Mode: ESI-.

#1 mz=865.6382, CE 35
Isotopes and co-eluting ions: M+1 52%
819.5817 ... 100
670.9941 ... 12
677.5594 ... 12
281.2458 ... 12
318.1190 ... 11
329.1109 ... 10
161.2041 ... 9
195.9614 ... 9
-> The ion is C47H91N2NaO8P-. This ion alone may not settle the call. Confidence 0.91. Elutes at 8.5 min.
Peak formulas, by exact mass: m/z 195.9614 CH4NNaO7P- | m/z 819.5817 C46H85NaO8P- (CH6N2 lost)

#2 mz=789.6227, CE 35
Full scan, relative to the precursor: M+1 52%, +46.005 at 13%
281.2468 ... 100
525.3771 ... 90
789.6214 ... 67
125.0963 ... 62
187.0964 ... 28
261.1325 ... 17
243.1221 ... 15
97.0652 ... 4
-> Best ion formula, uncertain: C48H85O8-. Elutes at 8.5 min.
Peak formulas, by exact mass: m/z 125.0963 C8H13O- | m/z 187.0964 C9H15O4- | m/z 243.1221 C12H19O5- | m/z 261.1325 C12H21O6- | m/z 281.2468 C18H33O2- | m/z 525.3771 C30H53O7- | m/z 789.6214 C48H85O8- (precursor)

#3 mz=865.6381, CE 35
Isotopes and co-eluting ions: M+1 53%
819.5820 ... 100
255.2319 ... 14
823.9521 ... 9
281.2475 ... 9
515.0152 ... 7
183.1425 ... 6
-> The ion is C47H91N2NaO8P-. This ion alone may not settle the call. Confidence 0.93. Elutes at 8.6 min.
Peak formulas, by exact mass: m/z 255.2319 C16H31O2- | m/z 281.2475 C18H33O2- | m/z 819.5820 C46H85NaO8P- (CH6N2 lost)

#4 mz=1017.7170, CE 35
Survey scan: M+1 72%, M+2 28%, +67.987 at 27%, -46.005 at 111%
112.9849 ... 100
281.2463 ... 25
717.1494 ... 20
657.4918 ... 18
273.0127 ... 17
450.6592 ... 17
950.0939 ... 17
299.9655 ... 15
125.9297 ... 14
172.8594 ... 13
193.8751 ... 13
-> No confident match or formula. Elutes at 8.6 min.

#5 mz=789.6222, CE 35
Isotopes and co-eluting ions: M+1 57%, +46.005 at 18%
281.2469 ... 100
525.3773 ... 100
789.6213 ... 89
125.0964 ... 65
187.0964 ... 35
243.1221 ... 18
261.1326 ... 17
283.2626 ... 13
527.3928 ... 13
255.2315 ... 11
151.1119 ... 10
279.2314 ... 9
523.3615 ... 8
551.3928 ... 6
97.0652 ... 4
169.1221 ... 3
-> Best ion formula, uncertain: C48H85O8-. Elutes at 8.6 min.
Peak formulas, by exact mass: m/z 125.0964 C8H13O- | m/z 151.1119 C10H15O- | m/z 187.0964 C9H15O4- | m/z 243.1221 C12H19O5- | m/z 255.2315 C16H31O2- | m/z 261.1326 C12H21O6- | m/z 279.2314 C18H31O2- | m/z 281.2469 C18H33O2- | m/z 283.2626 C18H35O2- | m/z 523.3615 C30H51O7- | m/z 525.3773 C30H53O7- | m/z 527.3928 C30H55O7- | m/z 551.3928 C32H55O7- | m/z 789.6213 C48H85O8- (precursor)

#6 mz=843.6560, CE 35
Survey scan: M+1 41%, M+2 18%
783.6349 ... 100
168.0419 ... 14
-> Lipid SM 41:2;O2 (C46H91N2O6P, [M+HCOO]-); chains and positions are not fixed. Confidence 0.98. Elutes at 8.6 min.
Peak formulas, by exact mass: m/z 168.0419 C4H11NO4P- | m/z 783.6349 C45H88N2O6P- (C2H4O2 lost)

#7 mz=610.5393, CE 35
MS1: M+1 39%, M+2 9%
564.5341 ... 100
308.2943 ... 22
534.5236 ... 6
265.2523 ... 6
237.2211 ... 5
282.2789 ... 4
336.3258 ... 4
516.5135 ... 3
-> The ion is C37H72NO5-. Confidence 1.00. Elutes at 8.6 min.
Peak formulas, by exact mass: m/z 237.2211 C16H29O- | m/z 265.2523 C18H33O- | m/z 282.2789 C18H36NO- | m/z 308.2943 C20H38NO- | m/z 534.5236 C35H68NO2- (C2H4O3 lost) | m/z 564.5341 C36H70NO3- (CH2O2 lost)

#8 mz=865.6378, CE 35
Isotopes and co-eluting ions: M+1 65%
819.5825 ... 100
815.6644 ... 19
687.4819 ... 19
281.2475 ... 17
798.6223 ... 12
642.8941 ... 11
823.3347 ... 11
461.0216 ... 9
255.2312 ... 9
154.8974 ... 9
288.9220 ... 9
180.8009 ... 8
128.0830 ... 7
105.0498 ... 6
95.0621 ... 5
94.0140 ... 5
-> The ion is C47H91N2NaO8P-. This ion alone may not settle the call. Confidence 0.92. Elutes at 8.6 min.
Peak formulas, by exact mass: m/z 94.0140 CH4NO4- | m/z 255.2312 C16H31O2- | m/z 281.2475 C18H33O2- | m/z 687.4819 C37H70NO8P-• | m/z 798.6223 C45H87N2O7P-• | m/z 819.5825 C46H85NaO8P- (CH6N2 lost)

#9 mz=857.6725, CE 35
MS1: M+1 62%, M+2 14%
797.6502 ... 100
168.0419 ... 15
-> Lipid: SM 42:2;O2 (C47H93N2O6P, [M+HCOO]-). Elutes at 8.6 min.
Peak formulas, by exact mass: m/z 168.0419 C4H11NO4P- | m/z 797.6502 C46H90N2O6P- (C2H4O2 lost)

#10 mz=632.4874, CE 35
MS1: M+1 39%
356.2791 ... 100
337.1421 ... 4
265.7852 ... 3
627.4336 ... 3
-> Best formula C38H67NO6 as [M-H]-; not identified further. Elutes at 8.7 min.
Peak formulas, by exact mass: m/z 356.2791 C20H38NO4-

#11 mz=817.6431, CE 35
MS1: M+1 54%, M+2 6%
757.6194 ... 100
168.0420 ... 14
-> Lipid SM 39:1;O2 (C44H89N2O6P, [M+HCOO]-); chains and positions are not fixed. Confidence 0.99. Elutes at 8.7 min.
Peak formulas, by exact mass: m/z 168.0420 C4H11NO4P- | m/z 757.6194 C43H86N2O6P- (C2H4O2 lost)

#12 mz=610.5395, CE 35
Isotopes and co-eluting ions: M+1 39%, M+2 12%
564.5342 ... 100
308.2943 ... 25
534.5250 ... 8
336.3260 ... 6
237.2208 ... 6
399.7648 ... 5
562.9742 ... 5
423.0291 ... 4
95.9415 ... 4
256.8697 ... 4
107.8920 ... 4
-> The ion is C37H72NO5-. Confidence 1.00. Elutes at 8.7 min.
Peak formulas, by exact mass: m/z 237.2208 C16H29O- | m/z 308.2943 C20H38NO- | m/z 336.3260 C22H42NO- | m/z 564.5342 C36H70NO3- (CH2O2 lost)

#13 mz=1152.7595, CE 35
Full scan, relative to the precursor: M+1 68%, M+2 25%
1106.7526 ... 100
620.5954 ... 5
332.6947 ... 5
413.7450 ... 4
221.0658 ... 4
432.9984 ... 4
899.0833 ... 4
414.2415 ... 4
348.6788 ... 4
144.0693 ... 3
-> The ion is C59H110NO20-. Confidence 0.98. Elutes at 8.7 min.
Peak formulas, by exact mass: m/z 221.0658 C8H13O7- | m/z 414.2415 C28H32NO2- | m/z 1106.7526 C58H108NO18- (CH2O2 lost)

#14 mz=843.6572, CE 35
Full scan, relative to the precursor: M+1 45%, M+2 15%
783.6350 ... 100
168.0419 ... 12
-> Lipid SM 41:2;O2 (C46H91N2O6P, [M+HCOO]-); chains and positions are not fixed. Confidence 0.98. Elutes at 8.7 min.
Peak formulas, by exact mass: m/z 168.0419 C4H11NO4P- | m/z 783.6350 C45H88N2O6P- (C2H4O2 lost)

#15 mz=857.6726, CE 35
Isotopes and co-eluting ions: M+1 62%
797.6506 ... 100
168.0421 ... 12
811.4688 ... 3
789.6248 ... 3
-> Fragments are those of a sphingomyelin. Mass fits SM 42:2;O2, C47H93N2O6P, as [M+HCOO]-. Elutes at 8.7 min.
Peak formulas, by exact mass: m/z 168.0421 C4H11NO4P- | m/z 797.6506 C46H90N2O6P- (C2H4O2 lost)

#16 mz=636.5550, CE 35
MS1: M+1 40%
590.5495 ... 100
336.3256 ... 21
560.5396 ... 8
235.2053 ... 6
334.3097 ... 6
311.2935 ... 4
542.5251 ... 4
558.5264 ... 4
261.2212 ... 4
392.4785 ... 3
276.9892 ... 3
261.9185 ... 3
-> The ion is C39H74NO5-. Confidence 1.00. Elutes at 8.7 min.
Peak formulas, by exact mass: m/z 235.2053 C16H27O- | m/z 334.3097 C22H40NO- | m/z 336.3256 C22H42NO- | m/z 560.5396 C37H70NO2- (C2H4O3 lost) | m/z 590.5495 C38H72NO3- (CH2O2 lost)

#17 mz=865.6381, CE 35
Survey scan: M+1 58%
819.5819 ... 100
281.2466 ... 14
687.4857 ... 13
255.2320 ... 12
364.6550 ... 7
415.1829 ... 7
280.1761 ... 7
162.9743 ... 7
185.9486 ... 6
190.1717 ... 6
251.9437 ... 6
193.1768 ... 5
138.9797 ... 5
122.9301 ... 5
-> The ion is C47H91N2NaO8P-. This ion alone may not settle the call. Confidence 0.96. Elutes at 8.7 min.
Peak formulas, by exact mass: m/z 138.9797 C2H4O5P- | m/z 255.2320 C16H31O2- | m/z 281.2466 C18H33O2- | m/z 819.5819 C46H85NaO8P- (CH6N2 lost)

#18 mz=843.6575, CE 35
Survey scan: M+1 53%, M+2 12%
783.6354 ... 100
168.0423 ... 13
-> Lipid SM 41:2;O2 (C46H91N2O6P, [M+HCOO]-); chains and positions are not fixed. Confidence 0.99. Elutes at 8.7 min.
Peak formulas, by exact mass: m/z 168.0423 C4H11NO4P- | m/z 783.6354 C45H88N2O6P- (C2H4O2 lost)

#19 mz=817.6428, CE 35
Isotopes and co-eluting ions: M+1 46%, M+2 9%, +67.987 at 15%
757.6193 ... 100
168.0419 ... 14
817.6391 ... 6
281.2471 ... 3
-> sphingomyelin; SM 39:1;O2; C44H89N2O6P; [M+HCOO]-. Elutes at 8.8 min.
Peak formulas, by exact mass: m/z 168.0419 C4H11NO4P- | m/z 757.6193 C43H86N2O6P- (C2H4O2 lost) | m/z 817.6391 C45H90N2O8P- (precursor)

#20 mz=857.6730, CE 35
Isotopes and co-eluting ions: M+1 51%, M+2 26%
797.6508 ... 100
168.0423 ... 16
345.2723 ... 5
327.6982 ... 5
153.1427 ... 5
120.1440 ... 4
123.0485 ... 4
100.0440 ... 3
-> Lipid: SM 42:2;O2 (C47H93N2O6P, [M+HCOO]-). Elutes at 8.8 min.
Peak formulas, by exact mass: m/z 168.0423 C4H11NO4P- | m/z 797.6508 C46H90N2O6P- (C2H4O2 lost)

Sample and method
Organism or sample type: Homo sapiens
Acquired on: Obitrap ID-X Tribrid
Run details: time: 2-10 days (fresh, pre-placement); clinical group: deceased body donor; decomposition stage: Fresh; material: tibial bone; method: HILIC, negative ESI, metabolomics
Project: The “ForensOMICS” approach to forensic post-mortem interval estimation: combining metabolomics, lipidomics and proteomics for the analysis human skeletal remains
